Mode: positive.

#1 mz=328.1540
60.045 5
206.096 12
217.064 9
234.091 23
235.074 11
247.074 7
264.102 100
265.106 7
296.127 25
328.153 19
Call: Ion C19H22NO4+, likely [M+H]+ of C19H21NO4; structure open. Estimated probability 0.96. Retention time: 3.1 min.
Chance of each structure for C19H21NO4 [M+H]+: COC1C=CC2=CCN3CC(OC)c4cc5c(cc4C23C1)OCO5: 0.44; none of these: 0.56
Assigned peaks: 60.045: C2H6NO+; 206.096: C15H12N+; 217.064: C16H9O+; 234.091: C16H12NO+; 235.074: C16H11O2+; 264.102: C17H14NO2+; 296.127: C18H18NO3+; 328.153: C19H22NO4+ (precursor)

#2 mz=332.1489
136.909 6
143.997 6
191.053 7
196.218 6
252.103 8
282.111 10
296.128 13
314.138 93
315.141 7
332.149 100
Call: Ion C18H22NO5+, likely [M+H]+ of C18H21NO5; structure open. Estimated probability 0.97. Retention time: 2.3 min.
Chance of each structure for C18H21NO5 [M+H]+: Tazettine, COC1C=CC23c4cc5c(cc4COC2(O)CN(C)C3C1)OCO5: 0.18; COC1=CC23CCCN2CC(O)c2cc4c(cc2C3C1O)OCO4: 0.07; Pretazettine, COC1C=CC23c4cc5c(cc4C(O)OC2CN(C)C3C1)OCO5: 0.05; COC1=CC23CCCN2CCc2cc4c(cc2C3(O)C1O)OCO4: 0.05; none of these: 0.65
Assigned peaks: 252.103: C16H14NO2+; 296.128: C18H18NO3+; 314.138: C18H20NO4+; 332.149: C18H22NO5+ (precursor)

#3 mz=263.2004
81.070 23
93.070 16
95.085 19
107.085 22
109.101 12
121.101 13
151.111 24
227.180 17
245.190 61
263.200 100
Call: Level 3: related to the [M+H]+ ion of 1-methyl-4-(6-methylhept-5-en-2-yl)-2,3-dioxabicyclo[2.2.2]oct-5-ene, CC(C)=CCCC(C)C12C=CC(C)(CC1)OO2, with +C2H2 (+26.0157 Da). That gives C17H26O2 ([M+H]+). Likely change: C2H2 more (two carbons and a double bond). The link is tentative. Retention time: 4.6 min.
Assigned peaks: 81.070: C6H9+; 93.070: C7H9+; 95.085: C7H11+; 107.085: C8H11+; 109.101: C8H13+; 121.101: C9H13+; 151.111: C10H15O+; 227.180: C17H23+; 245.190: C17H25O+; 263.200: C17H27O2+ (precursor)

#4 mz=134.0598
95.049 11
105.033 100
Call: Composition C8H8NO+; not identified further. Estimated probability 1.00. Retention time: 1.4 min.
Assigned peaks: 95.049: C6H7O+; 105.033: C7H5O+

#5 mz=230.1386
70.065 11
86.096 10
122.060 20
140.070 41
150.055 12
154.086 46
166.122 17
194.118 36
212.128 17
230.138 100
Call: Ion formula probably C11H20NO4+. Estimated probability 0.85. Retention time: 0.5 min.
Assigned peaks: 70.065: C4H8N+; 86.096: C5H12N+; 122.060: C7H8NO+; 140.070: C7H10NO2+; 150.055: C8H8NO2+; 154.086: C8H12NO2+; 166.122: C10H16NO+; 194.118: C11H16NO2+; 212.128: C11H18NO3+; 230.138: C11H20NO4+ (precursor)

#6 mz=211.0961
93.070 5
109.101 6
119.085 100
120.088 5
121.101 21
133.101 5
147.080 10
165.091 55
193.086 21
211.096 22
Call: Ion C11H15O4+, likely [M+H]+ of C11H14O4; structure open. Estimated probability 0.97. Retention time: 3.1 min.
Assigned peaks: 93.070: C7H9+; 109.101: C8H13+; 119.085: C9H11+; 121.101: C9H13+; 133.101: C10H13+; 147.080: C10H11O+; 165.091: C10H13O2+; 193.086: C11H13O3+; 211.096: C11H15O4+ (precursor)

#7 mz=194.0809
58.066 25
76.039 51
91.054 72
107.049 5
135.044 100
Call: [M+H]+ of C10H11NO3: Phenylacetylglycine, O=C(O)CNC(=O)Cc1ccccc1. Estimated probability 0.91. Retention time: 1.9 min.
Chance of each structure for C10H11NO3 [M+H]+: Phenylacetylglycine, O=C(O)CNC(=O)Cc1ccccc1: 0.91; none of these: 0.09
Assigned peaks: 58.066: C3H8N+; 76.039: C2H6NO2+; 91.054: C7H7+ benzyl/tropylium; 107.049: C7H7O+; 135.044: C8H7O2+

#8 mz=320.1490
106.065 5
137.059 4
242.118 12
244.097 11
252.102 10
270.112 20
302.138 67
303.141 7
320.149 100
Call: Ion C17H22NO5+, likely [M+H]+ of C17H21NO5; structure open. Estimated probability 0.99. Retention time: 0.4 min.
Assigned peaks: 106.065: C7H8N+; 137.059: C8H9O2+; 242.118: C15H16NO2+; 244.097: C14H14NO3+; 252.102: C16H14NO2+; 270.112: C16H16NO3+; 302.138: C17H20NO4+; 320.149: C17H22NO5+ (precursor)

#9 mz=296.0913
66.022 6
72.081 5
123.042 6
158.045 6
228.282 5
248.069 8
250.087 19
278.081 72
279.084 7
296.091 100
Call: Ion C17H14NO4+, likely [M+H]+ of C17H13NO4; structure open. Estimated probability 0.91. Retention time: 3.0 min.
Assigned peaks: 158.045: C6H8NO4+; 248.069: C16H10NO2+; 250.087: C16H12NO2+; 278.081: C17H12NO3+; 296.091: C17H14NO4+ (precursor)

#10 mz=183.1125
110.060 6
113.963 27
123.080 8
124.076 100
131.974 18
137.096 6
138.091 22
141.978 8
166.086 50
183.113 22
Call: Composition C9H15N2O2+; not identified further. Estimated probability 1.00. Retention time: 1.3 min.
Assigned peaks: 110.060: C6H8NO+; 123.080: C8H11O+; 124.076: C7H10NO+; 138.091: C8H12NO+; 166.086: C9H12NO2+; 183.113: C9H15N2O2+ (precursor)

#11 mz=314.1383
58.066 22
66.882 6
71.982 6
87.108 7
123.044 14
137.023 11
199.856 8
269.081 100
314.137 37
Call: Composition C18H20NO4+; not identified further. Estimated probability 0.99. Retention time: 0.6 min.
Assigned peaks: 58.066: C3H8N+; 123.044: C7H7O2+; 137.023: C7H5O3+; 269.081: C16H13O4+; 314.137: C18H20NO4+ (precursor)

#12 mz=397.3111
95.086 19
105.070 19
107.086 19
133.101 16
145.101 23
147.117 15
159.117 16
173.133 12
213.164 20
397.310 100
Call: Composition C27H41O2+; not identified further. Class: Steroids and steroid derivatives. Estimated probability 1.00. Retention time: 5.1 min.
Assigned peaks: 95.086: C7H11+; 105.070: C8H9+; 107.086: C8H11+; 133.101: C10H13+; 145.101: C11H13+; 147.117: C11H15+; 159.117: C12H15+; 173.133: C13H17+; 213.164: C16H21+; 397.310: C27H41O2+ (precursor)

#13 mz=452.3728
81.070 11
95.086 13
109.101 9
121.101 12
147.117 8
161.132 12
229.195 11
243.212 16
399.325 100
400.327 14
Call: Ion C27H50NO4+, likely [M+NH4]+ of C27H46O4; structure open. Class: Steroids and steroid derivatives. Estimated probability 0.90. Retention time: 6.7 min.
Chance of each structure for C27H46O4 [M+NH4]+: 3beta,7beta-Dihydroxy-5beta-cholestan-26-oic acid, CC(CCCC(C)C1CCC2C3C(O)CC4CC(O)CCC4(C)C3CCC12C)C(=O)O: 0.29; 3beta,12alpha-Dihydroxy-5beta-cholestan-26-oic acid, CC(CCCC(C)C1CCC2C3CCC4CC(O)CCC4(C)C3CC(O)C12C)C(=O)O: 0.10; none of these: 0.61
Assigned peaks: 81.070: C6H9+; 95.086: C7H11+; 109.101: C8H13+; 121.101: C9H13+; 147.117: C11H15+; 161.132: C12H17+; 229.195: C17H25+; 243.212: C18H27+; 399.325: C27H43O2+

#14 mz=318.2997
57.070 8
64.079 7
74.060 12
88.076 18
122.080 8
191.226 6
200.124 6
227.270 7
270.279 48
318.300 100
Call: Composition C18H40NO3+; not identified further. Estimated probability 0.99. Retention time: 5.8 min.
Chance of each structure for C18H39NO3 [M+H]+: N,N-bis(2-hydroxyethyl)tetradecan-1-amine oxide, CCCCCCCCCCCCCC[N+]([O-])(CCO)CCO: 0.26; none of these: 0.74
Assigned peaks: 57.070: C4H9+; 74.060: C3H8NO+; 88.076: C4H10NO+; 122.080: C4H12NO3+; 270.279: C17H36NO+; 318.300: C18H40NO3+ (precursor)

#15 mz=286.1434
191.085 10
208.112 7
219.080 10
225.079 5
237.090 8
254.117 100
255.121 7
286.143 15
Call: Ion C17H20NO3+, likely [M+H]+ of C17H19NO3; structure open. Estimated probability 0.95. Retention time: 0.7 min.
Chance of each structure for C17H19NO3 [M+H]+: Erysopine, COC1C=CC2=CCN3CCc4cc(O)c(O)cc4C23C1: 0.40; COC12CCC(=O)C3Oc4cccc5c4C31CCNC2C5: 0.04; none of these: 0.56
Assigned peaks: 191.085: C15H11+; 208.112: C15H14N+; 219.080: C16H11O+; 237.090: C16H13O2+; 254.117: C16H16NO2+; 286.143: C17H20NO3+ (precursor)

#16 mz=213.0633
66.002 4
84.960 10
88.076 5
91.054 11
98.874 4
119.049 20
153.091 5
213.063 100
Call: Ion C10H10N2NaO2+, likely [M+Na]+ of C10H10N2O2; structure open. Another ion of the same compound would help confirm this. Estimated probability 0.91. Retention time: 2.8 min.
Assigned peaks: 91.054: C7H7+; 119.049: C8H7O+; 213.063: C10H10N2NaO2+ (precursor)

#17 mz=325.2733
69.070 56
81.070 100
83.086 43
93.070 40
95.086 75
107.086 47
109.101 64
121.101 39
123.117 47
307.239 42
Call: Composition C20H37O3+; not identified further. Estimated probability 1.00. Retention time: 4.4 min.
Assigned peaks: 69.070: C5H9+; 81.070: C6H9+; 83.086: C6H11+; 93.070: C7H9+; 95.086: C7H11+; 107.086: C8H11+; 109.101: C8H13+; 121.101: C9H13+; 123.117: C9H15+

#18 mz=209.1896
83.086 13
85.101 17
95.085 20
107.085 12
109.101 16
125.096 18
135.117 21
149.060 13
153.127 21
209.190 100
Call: Composition C14H25O+; not identified further. Estimated probability 1.00. Retention time: 5.3 min.
Assigned peaks: 83.086: C6H11+; 85.101: C6H13+; 95.085: C7H11+; 107.085: C8H11+; 109.101: C8H13+; 125.096: C8H13O+; 135.117: C10H15+; 153.127: C10H17O+; 209.190: C14H25O+ (precursor)

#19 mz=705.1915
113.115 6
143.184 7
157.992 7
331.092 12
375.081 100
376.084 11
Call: Formula only (level 4): C32H36ClF3O12, [M+H]+. Retention time: 3.4 min.

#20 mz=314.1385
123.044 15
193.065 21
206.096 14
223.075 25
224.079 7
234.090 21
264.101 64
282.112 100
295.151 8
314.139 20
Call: Ion C18H20NO4+, likely [M+H]+ of C18H19NO4; structure open. Estimated probability 0.97. Retention time: 2.6 min.
Chance of each structure for C18H19NO4 [M+H]+: Erythrinine, COC1C=CC2=CCN3CC(O)c4cc5c(cc4C23C1)OCO5: 0.31; none of these: 0.69
Assigned peaks: 123.044: C7H7O2+; 193.065: C14H9O+; 206.096: C15H12N+; 223.075: C15H11O2+; 234.090: C16H12NO+; 264.101: C17H14NO2+; 282.112: C17H16NO3+; 314.139: C18H20NO4+ (precursor)

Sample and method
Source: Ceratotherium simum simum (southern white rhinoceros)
Acquired on: Q Exactive
Method: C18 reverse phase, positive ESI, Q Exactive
Health: healthy
Extract: methanol-water (1:1)
Material: feces
Latitude and longitude as deposited: 32.88 N, 117.23 W
Sex: female
Setting: zoo
Dataset: SD Zoo - Rhino fecal samples 2019
